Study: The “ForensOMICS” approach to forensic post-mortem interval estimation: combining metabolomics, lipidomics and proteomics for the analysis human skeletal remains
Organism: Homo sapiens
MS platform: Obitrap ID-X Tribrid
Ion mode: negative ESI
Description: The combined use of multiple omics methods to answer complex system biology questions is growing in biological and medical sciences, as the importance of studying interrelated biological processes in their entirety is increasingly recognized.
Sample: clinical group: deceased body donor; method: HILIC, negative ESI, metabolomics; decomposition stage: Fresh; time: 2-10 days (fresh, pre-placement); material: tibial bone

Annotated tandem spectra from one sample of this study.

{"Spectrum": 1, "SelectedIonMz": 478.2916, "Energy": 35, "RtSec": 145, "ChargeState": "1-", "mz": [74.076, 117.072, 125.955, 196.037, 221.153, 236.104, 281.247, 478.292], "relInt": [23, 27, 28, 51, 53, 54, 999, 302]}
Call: LPE 18:1, C23H46NO7P, [M-H]-; lysophosphatidylethanolamine by its class-specific fragments.
Assigned peaks: 196.037 C5H11NO5P-; 221.153 C14H21O2-; 236.104 C9H19NO4P-; 281.247 C18H33O2-; 478.292 C23H45NO7P- (precursor)

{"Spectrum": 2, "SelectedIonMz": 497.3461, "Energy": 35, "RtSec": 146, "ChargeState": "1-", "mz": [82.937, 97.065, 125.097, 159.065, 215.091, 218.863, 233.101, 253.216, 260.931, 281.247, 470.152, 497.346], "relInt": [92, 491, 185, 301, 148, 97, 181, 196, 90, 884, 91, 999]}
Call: Composition C28H49O7-; not identified further. Confidence 1.00.
Assigned peaks: 97.065 C6H9O-; 125.097 C8H13O-; 159.065 C7H11O4-; 215.091 C10H15O5-; 233.101 C10H17O6-; 253.216 C16H29O2-; 281.247 C18H33O2-; 497.346 C28H49O7- (precursor)

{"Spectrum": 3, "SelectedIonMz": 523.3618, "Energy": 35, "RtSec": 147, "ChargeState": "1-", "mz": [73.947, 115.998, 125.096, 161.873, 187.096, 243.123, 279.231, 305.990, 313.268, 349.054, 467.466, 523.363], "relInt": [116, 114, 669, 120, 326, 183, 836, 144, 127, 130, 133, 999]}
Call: Composition C30H51O7-; not identified further. Confidence 0.99.
Assigned peaks: 125.096 C8H13O-; 187.096 C9H15O4-; 243.123 C12H19O5-; 279.231 C18H31O2-; 523.363 C30H51O7- (precursor)

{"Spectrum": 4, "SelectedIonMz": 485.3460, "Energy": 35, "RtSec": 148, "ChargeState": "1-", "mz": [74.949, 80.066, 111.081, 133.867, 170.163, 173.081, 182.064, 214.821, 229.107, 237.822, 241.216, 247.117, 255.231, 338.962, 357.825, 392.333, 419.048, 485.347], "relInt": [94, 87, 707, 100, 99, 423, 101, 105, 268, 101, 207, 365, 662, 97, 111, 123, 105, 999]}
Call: Composition C27H49O7-; not identified further. Confidence 0.99.
Assigned peaks: 111.081 C7H11O-; 173.081 C8H13O4-; 229.107 C11H17O5-; 241.216 C15H29O2-; 247.117 C11H19O6-; 255.231 C16H31O2-; 485.347 C27H49O7- (precursor)

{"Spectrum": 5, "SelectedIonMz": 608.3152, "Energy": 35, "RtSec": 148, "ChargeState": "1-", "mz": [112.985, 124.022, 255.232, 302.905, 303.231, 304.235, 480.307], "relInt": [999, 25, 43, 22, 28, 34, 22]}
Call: Composition C26H52NNaO11P-; not identified further. Another ion of the same compound would help confirm this. Confidence 0.94.
Assigned peaks: 112.985 C2H2NaO4-; 255.232 C16H31O2-

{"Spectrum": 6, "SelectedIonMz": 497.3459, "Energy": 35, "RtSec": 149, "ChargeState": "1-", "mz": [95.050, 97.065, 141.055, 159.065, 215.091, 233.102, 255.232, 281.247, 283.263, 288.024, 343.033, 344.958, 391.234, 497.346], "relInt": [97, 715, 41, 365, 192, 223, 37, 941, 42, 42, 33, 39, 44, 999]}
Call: Composition C28H49O7-; not identified further. Likely class: Glycerolipids. Confidence 1.00.
Assigned peaks: 95.050 C6H7O-; 97.065 C6H9O-; 141.055 C7H9O3-; 159.065 C7H11O4-; 215.091 C10H15O5-; 233.102 C10H17O6-; 281.247 C18H33O2-; 283.263 C18H35O2-; 497.346 C28H49O7- (precursor)

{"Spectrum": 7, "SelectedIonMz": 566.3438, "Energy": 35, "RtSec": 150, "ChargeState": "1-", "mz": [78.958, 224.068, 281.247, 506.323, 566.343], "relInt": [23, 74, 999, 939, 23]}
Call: Level 3: LPC 18:1 | C26H52NO7P | [M+HCOO]-.
Assigned peaks: 224.068 C7H15NO5P-; 281.247 C18H33O2-; 506.323 C25H49NO7P- loss of C2H4O2; 566.343 C27H53NO9P- (precursor)

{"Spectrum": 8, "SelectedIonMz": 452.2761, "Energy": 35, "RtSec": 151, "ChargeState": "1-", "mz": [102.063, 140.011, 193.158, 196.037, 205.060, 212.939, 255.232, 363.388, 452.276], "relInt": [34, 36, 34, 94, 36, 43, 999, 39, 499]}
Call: LPE 16:0, C21H44NO7P, [M-H]-; lysophosphatidylethanolamine by its class-specific fragments. Branching and the place of the chain on the backbone are not determined.
Assigned peaks: 196.037 C5H11NO5P-; 255.232 C16H31O2-; 452.276 C21H43NO7P- (precursor)

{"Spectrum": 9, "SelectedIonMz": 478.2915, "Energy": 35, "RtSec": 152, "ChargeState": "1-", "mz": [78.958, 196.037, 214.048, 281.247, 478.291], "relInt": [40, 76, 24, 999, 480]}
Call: Lipid: LPE 18:1 (C23H46NO7P, [M-H]-). Double-bond position and branching are not determined.
Assigned peaks: 78.958 O3P-; 196.037 C5H11NO5P-; 281.247 C18H33O2-; 478.291 C23H45NO7P- (precursor)

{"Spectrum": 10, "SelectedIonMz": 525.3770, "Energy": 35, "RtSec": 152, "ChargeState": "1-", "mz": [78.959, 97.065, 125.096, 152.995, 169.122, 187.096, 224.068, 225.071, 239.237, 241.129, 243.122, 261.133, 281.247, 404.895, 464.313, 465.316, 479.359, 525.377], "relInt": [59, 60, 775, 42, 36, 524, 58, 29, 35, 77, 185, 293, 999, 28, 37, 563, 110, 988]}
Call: Composition C30H53O7-; not identified further. Confidence 0.96.
Assigned peaks: 97.065 C6H9O-; 125.096 C8H13O-; 187.096 C9H15O4-; 241.129 C9H21O7-; 243.122 C12H19O5-; 261.133 C12H21O6-; 281.247 C18H33O2-; 465.316 C27H45O6- loss of C3H8O; 525.377 C30H53O7- (precursor)

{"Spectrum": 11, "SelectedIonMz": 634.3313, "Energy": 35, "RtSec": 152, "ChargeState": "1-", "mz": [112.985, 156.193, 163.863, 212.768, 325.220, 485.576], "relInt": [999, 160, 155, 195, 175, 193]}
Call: Composition C28H54NNaO11P-; not identified further. Another ion of the same compound would help confirm this. Confidence 0.98.
Assigned peaks: 112.985 C2H2NaO4-; 325.220 C15H33O7-

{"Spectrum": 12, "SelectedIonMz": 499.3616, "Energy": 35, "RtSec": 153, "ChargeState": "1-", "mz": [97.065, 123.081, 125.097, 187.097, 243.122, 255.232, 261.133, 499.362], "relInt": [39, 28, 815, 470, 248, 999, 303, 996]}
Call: Composition C28H51O7-; not identified further. Confidence 1.00.
Assigned peaks: 125.097 C8H13O-; 187.097 C9H15O4-; 243.122 C12H19O5-; 255.232 C16H31O2-; 261.133 C12H21O6-; 499.362 C28H51O7- (precursor)

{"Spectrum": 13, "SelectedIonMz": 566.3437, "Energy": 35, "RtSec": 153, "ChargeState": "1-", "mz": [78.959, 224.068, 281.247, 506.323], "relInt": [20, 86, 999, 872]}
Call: [M+HCOO]- of LPC 18:1, C26H52NO7P (rule-based lipid annotation).
Assigned peaks: 224.068 C7H15NO5P-; 281.247 C18H33O2-; 506.323 C25H49NO7P- loss of C2H4O2

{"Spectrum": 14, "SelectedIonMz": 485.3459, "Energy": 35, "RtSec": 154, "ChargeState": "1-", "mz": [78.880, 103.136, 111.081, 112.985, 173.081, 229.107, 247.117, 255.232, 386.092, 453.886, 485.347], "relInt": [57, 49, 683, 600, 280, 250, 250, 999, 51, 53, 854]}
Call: Composition C27H49O7-; not identified further. Likely class: Glycerolipids. Confidence 0.99.
Assigned peaks: 111.081 C7H11O-; 173.081 C8H13O4-; 229.107 C11H17O5-; 247.117 C11H19O6-; 255.232 C16H31O2-; 485.347 C27H49O7- (precursor)

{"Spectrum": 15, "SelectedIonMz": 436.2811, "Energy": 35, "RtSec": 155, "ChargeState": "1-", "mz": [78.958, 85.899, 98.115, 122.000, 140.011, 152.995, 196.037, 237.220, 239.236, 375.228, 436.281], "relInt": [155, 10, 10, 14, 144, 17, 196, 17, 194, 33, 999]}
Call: Composition C21H43NO6P-; not identified further. Confidence 1.00.
Assigned peaks: 78.958 O3P-; 122.000 C2H5NO3P-; 140.011 C2H7NO4P-; 152.995 C3H6O5P-; 196.037 C5H11NO5P-; 237.220 C16H29O-; 239.236 C16H31O-; 375.228 C19H36O5P- loss of C2H7NO; 436.281 C21H43NO6P- (precursor)

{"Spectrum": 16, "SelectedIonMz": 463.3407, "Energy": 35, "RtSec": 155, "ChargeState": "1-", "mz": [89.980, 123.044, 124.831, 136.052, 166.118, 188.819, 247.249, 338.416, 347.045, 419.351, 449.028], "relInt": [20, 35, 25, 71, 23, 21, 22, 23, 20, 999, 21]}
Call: Composition C28H47O5-; not identified further. Confidence 0.98.
Assigned peaks: 419.351 C27H47O3- loss of CO2

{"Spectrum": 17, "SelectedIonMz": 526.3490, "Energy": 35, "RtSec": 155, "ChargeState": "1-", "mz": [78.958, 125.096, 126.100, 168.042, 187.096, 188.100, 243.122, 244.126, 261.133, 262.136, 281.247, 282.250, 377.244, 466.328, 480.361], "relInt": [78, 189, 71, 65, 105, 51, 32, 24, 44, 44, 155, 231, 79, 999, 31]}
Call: Ion C25H53NO8P-, likely [M+HCOO]- of C24H52NO6P; structure open. Confidence 0.92.
Assigned peaks: 78.958 O3P-; 125.096 C8H13O-; 168.042 C4H11NO4P-; 187.096 C9H15O4-; 281.247 C18H33O2-; 377.244 C19H38O5P-; 466.328 C23H49NO6P- loss of C2H4O2

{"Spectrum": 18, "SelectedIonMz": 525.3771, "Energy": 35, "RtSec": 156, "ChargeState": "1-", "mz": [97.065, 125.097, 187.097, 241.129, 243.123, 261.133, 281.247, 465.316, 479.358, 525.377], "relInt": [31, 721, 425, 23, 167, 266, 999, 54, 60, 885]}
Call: Composition C30H53O7-; not identified further. Confidence 0.96.
Assigned peaks: 125.097 C8H13O-; 187.097 C9H15O4-; 243.123 C12H19O5-; 261.133 C12H21O6-; 281.247 C18H33O2-; 465.316 C27H45O6- loss of C3H8O; 525.377 C30H53O7- (precursor)

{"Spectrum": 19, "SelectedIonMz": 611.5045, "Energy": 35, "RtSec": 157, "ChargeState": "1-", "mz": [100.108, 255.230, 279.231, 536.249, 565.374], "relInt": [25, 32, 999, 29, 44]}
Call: Composition C40H67O4-; not identified further. Confidence 0.94.
Assigned peaks: 279.231 C18H31O2-

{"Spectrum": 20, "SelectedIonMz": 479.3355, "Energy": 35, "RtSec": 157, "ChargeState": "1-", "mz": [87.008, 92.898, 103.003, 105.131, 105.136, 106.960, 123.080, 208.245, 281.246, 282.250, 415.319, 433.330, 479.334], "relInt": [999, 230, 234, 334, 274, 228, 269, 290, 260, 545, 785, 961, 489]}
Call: Composition C28H47O6-; not identified further. Confidence 0.99.
Assigned peaks: 87.008 C3H3O3-; 103.003 C3H3O4-; 123.080 C8H11O-; 281.246 C18H33O2-; 415.319 C27H43O3- loss of CH2O2 + H2O; 433.330 C27H45O4- loss of CH2O2; 479.334 C28H47O6- (precursor)

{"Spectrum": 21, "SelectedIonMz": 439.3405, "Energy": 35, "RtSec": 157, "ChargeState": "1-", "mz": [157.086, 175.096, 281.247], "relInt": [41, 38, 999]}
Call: Ion C26H47O5-, likely [M-H]- of C26H48O5; structure open. Confidence 0.96.
Assigned peaks: 157.086 C8H13O3-; 281.247 C18H33O2-

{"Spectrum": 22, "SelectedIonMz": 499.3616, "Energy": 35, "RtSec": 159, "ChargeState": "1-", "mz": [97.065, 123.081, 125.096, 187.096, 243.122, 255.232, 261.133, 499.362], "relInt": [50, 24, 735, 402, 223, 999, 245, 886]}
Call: Composition C28H51O7-; not identified further. Confidence 1.00.
Assigned peaks: 97.065 C6H9O-; 125.096 C8H13O-; 187.096 C9H15O4-; 243.122 C12H19O5-; 255.232 C16H31O2-; 261.133 C12H21O6-; 499.362 C28H51O7- (precursor)

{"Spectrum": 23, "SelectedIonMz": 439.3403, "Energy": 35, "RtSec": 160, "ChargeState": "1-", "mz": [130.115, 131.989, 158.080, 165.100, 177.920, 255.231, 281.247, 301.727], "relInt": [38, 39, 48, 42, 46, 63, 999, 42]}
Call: Composition C26H47O5-; not identified further. Another ion of the same compound would help confirm this. Confidence 0.97.
Assigned peaks: 255.231 C16H31O2-; 281.247 C18H33O2-

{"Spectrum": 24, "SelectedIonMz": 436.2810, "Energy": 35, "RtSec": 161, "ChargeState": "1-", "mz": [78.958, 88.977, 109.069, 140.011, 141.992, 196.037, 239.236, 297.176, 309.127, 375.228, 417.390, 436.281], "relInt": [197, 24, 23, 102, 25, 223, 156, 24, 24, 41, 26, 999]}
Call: Composition C21H43NO6P-; not identified further. Likely class: Glycerophospholipids. Confidence 1.00.
Assigned peaks: 78.958 O3P-; 140.011 C2H7NO4P-; 141.992 CH5NO5P-; 196.037 C5H11NO5P-; 239.236 C16H31O-; 375.228 C19H36O5P- loss of C2H7NO; 436.281 C21H43NO6P- (precursor)

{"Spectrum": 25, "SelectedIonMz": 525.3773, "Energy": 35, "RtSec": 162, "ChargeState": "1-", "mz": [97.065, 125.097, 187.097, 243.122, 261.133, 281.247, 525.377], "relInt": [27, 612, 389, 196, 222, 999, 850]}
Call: Composition C30H53O7-; not identified further. Confidence 1.00.
Assigned peaks: 125.097 C8H13O-; 187.097 C9H15O4-; 243.122 C12H19O5-; 261.133 C12H21O6-; 281.247 C18H33O2-; 525.377 C30H53O7- (precursor)

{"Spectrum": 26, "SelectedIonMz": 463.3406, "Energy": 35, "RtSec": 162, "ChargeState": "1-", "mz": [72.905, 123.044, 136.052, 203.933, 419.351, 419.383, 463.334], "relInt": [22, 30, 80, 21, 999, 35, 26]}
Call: Composition C28H47O5-; not identified further. Confidence 0.98.
Assigned peaks: 419.351 C27H47O3- loss of CO2

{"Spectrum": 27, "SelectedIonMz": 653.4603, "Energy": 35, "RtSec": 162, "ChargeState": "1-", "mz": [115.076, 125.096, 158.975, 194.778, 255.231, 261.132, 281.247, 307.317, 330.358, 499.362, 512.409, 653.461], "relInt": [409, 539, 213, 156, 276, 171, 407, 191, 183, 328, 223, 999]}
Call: Composition C37H65O9-; not identified further. Confidence 0.98.
Assigned peaks: 115.076 C6H11O2-; 125.096 C8H13O-; 255.231 C16H31O2-; 261.132 C12H21O6-; 281.247 C18H33O2-; 499.362 C28H51O7-; 653.461 C37H65O9- (precursor)

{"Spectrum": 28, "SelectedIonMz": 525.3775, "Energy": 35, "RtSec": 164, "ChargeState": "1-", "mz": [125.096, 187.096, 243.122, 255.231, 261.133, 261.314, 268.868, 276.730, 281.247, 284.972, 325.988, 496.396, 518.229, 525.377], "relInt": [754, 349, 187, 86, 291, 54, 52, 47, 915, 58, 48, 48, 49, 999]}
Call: Composition C30H53O7-; not identified further. Confidence 1.00.
Assigned peaks: 125.096 C8H13O-; 187.096 C9H15O4-; 243.122 C12H19O5-; 255.231 C16H31O2-; 261.133 C12H21O6-; 281.247 C18H33O2-; 525.377 C30H53O7- (precursor)

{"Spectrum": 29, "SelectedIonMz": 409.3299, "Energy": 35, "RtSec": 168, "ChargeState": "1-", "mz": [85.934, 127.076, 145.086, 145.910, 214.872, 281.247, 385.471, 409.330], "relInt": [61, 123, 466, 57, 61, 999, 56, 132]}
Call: Ion C25H45O4-, likely [M-H]- of C25H46O4; structure open. Confidence 0.99.
Assigned peaks: 127.076 C7H11O2-; 145.086 C7H13O3-; 281.247 C18H33O2-; 409.330 C25H45O4- (precursor)
